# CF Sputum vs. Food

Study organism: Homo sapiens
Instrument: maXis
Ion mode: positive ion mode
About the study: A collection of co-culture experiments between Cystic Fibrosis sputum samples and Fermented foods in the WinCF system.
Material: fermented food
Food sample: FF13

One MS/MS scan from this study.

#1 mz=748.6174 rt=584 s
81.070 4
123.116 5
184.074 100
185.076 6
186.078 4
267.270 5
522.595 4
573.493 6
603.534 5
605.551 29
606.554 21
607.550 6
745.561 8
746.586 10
ether phosphatidylcholine; PC O-34:0; C42H86NO7P; [M+H]+.
Fragment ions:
- 81.070: C6H9+
- 123.116: C9H15+
- 267.270: C18H35O+
- 603.534: C39H71O4+ (C3H16NO3P lost)
- 605.551: C39H73O4+ (C3H14NO3P lost)
